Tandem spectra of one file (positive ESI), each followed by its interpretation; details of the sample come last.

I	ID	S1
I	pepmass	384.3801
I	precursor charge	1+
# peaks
298.3104 2.4 <C19H40NO+>
323.3304 32.1 <C22H43O+>
338.3776 17.2 <C23H48N+>
366.3720 7.6 <C24H48NO+>
384.3831 100.0 <C24H50NO2+ precursor>
Call: Likely formula C24H49NO2 ([M+H]+, ion C24H50NO2+). Retention 39.3 min.

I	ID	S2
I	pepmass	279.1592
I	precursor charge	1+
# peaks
95.0856 4.3 <C7H11+>
109.1013 5.6 <C8H13+>
149.0232 100.0 <C8H5O3+>
Call: Formula C16H22O4, ion [M+H]+. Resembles Dibutyl phthalate (CCCCOC(=O)c1ccccc1C(=O)OCCCC) but not peak for peak; possibly an isomer. Retention 39.6 min.

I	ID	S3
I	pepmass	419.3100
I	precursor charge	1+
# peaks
109.1011 5.1 <C8H13+>
149.0232 100.0 <C8H5O3+>
149.0595 17.4 <C9H9O2+>
401.3430 5.5
Call: Likely formula C26H42O4 ([M+H]+, ion C26H43O4+). Likely class: Benzene and substituted derivatives. Retention 41.3 min.
Possible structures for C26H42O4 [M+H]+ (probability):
Diisononyl phthalate, CC(C)CCCCCCOC(=O)c1ccccc1C(=O)OCCCCCCC(C)C (0.30)
Octyl decyl phthalate, CCCCCCCCCCOC(=O)c1ccccc1C(=O)OCCCCCCCC (0.03)
Dinonyl phthalate, CCCCCCCCCOC(=O)c1ccccc1C(=O)OCCCCCCCCC (0.03)
something else (0.64)

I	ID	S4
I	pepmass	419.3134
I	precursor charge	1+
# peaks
95.0856 8.1 <C7H11+>
97.1011 5.7 <C7H13+>
107.0854 4.4 <C8H11+>
109.1011 12.1 <C8H13+>
111.1167 5.0 <C8H15+>
121.1008 4.6 <C9H13+>
123.1167 12.9 <C9H15+>
137.1326 5.2 <C10H17+>
149.0232 100.0 <C8H5O3+>
265.2530 4.5 <C18H33O+>
Call: Likely formula C26H42O4 ([M+H]+, ion C26H43O4+). Likely class: Benzene and substituted derivatives. Retention 42.4 min.
Possible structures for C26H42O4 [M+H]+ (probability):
Diisononyl phthalate, CC(C)CCCCCCOC(=O)c1ccccc1C(=O)OCCCCCCC(C)C (0.24)
2-(16-methylheptadecoxycarbonyl)benzoic acid, CC(C)CCCCCCCCCCCCCCCOC(=O)c1ccccc1C(=O)O (0.07)
2-octadecoxycarbonylbenzoic acid, CCCCCCCCCCCCCCCCCCOC(=O)c1ccccc1C(=O)O (0.06)
Octyl decyl phthalate, CCCCCCCCCCOC(=O)c1ccccc1C(=O)OCCCCCCCC (0.04)
bis(2,3-dimethylheptan-2-yl) benzene-1,2-dicarboxylate, CCCCC(C)C(C)(C)OC(=O)c1ccccc1C(=O)OC(C)(C)C(C)CCCC (0.03)
something else (0.56)

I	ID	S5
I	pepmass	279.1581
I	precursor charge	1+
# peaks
149.0231 100.0 <C8H5O3+>
279.1545 7.3
Call: Neutral formula C16H22O4 ([M+H]+); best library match Dibutyl phthalate, SMILES CCCCOC(=O)c1ccccc1C(=O)OCCCC. Isomers are not excluded. Retention 42.8 min.

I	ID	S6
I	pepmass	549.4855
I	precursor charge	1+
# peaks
95.0855 38.0 <C7H11+>
97.1012 17.5 <C7H13+>
109.1011 29.8 <C8H13+>
111.1168 13.2 <C8H15+>
121.1010 16.5 <C9H13+>
123.1167 21.0 <C9H15+>
135.1167 16.4 <C10H15+>
237.2210 11.1 <C16H29O+>
265.2523 10.2 <C18H33O+>
549.4871 100.0 <C35H65O4+ precursor>
Call: Likely formula C35H66O5 ([M+H-H2O]+, ion C35H65O4+). Likely class: Glycerolipids. Retention 42.9 min.

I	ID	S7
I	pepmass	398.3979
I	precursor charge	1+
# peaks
97.1012 4.2 <C7H13+>
109.1011 5.3 <C8H13+>
213.0543 5.1
268.2996 46.0 <C18H38N+>
343.0720 17.7
350.3802 4.0 <C24H48N+>
356.3875 15.7 <C23H50NO+>
368.3880 16.8 <C24H50NO+>
380.3880 100.0 <C25H50NO+>
398.4006 29.2 <C25H52NO2+ precursor>
Call: Likely formula C25H51NO2 ([M+H]+, ion C25H52NO2+). Retention 43.0 min.

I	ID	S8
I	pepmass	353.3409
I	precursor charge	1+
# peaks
95.0855 44.8 <C7H11+>
97.1013 40.5 <C7H13+>
109.1011 53.9 <C8H13+>
111.1169 30.9 <C8H15+>
121.1012 19.5 <C9H13+>
123.1167 41.7 <C9H15+>
137.1320 24.5 <C10H17+>
265.1407 25.4
285.2784 100.0 <C18H37O2+>
335.3303 72.2 <C23H43O+>
Call: Likely formula C23H44O2 ([M+H]+, ion C23H45O2+). Retention 43.4 min.

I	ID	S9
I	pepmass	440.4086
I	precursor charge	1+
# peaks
283.2631 11.0 <C18H35O2+>
300.2895 13.7 <C18H38NO2+>
340.3209 56.2 <C21H42NO2+>
384.3470 2.8 <C23H46NO3+>
440.4090 100.0 <C27H54NO3+ precursor>
Call: Likely formula C27H53NO3 ([M+H]+, ion C27H54NO3+). Retention 43.5 min.
Possible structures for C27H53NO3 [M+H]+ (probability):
CCCCCCCCCCCCCCCC(=O)OCCN1C(C)(C)CC(O)CC1(C)C (in silico) (0.20)
something else (0.80)

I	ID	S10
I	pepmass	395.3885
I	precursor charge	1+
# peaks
95.0855 32.5 <C7H11+>
97.1012 44.0 <C7H13+>
109.1011 100.0 <C8H13+>
111.0804 25.8 <C7H11O+>
111.1168 37.6 <C8H15+>
123.1167 54.2 <C9H15+>
125.0959 34.4 <C8H13O+>
149.1322 53.1 <C11H17+>
151.1479 35.0 <C11H19+>
395.3888 63.8 <C26H51O2+ precursor>
Call: Likely formula C26H50O2 ([M+H]+, ion C26H51O2+). Retention 44.4 min.

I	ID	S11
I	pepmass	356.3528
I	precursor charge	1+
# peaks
285.0105 11.2
286.0094 40.5
294.3152 52.0 <C20H40N+>
308.3307 11.3 <C21H42N+>
310.3461 11.2 <C21H44N+>
312.3635 10.3 <C21H46N+>
313.3305 9.6
314.3412 10.0 <C20H44NO+>
326.3414 100.0 <C21H44NO+>
338.3419 88.7 <C22H44NO+>
Call: Likely formula C22H45NO2 ([M+H]+, ion C22H46NO2+). Retention 44.7 min.

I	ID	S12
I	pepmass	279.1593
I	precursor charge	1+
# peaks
149.0232 100.0 <C8H5O3+>
Call: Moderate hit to Dibutyl phthalate, CCCCOC(=O)c1ccccc1C(=O)OCCCC; C16H22O4 as [M+H]+. The formula is firmer than the structure. Belongs to Benzene and substituted derivatives. Retention 44.9 min.

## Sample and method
Organism or sample type: Homo sapiens
Acquired on: LTQ Orbitrap Velos
Run details: treatment: icMERS-CoV infection; method: lipidomics LC-MS/MS, HSST3 column, positive mode; time: 12 h; material: primary lung fibroblasts
Project: Primary human fibroblasts Lipidome response to an icMERS coronavirus (GNPS)
Accession: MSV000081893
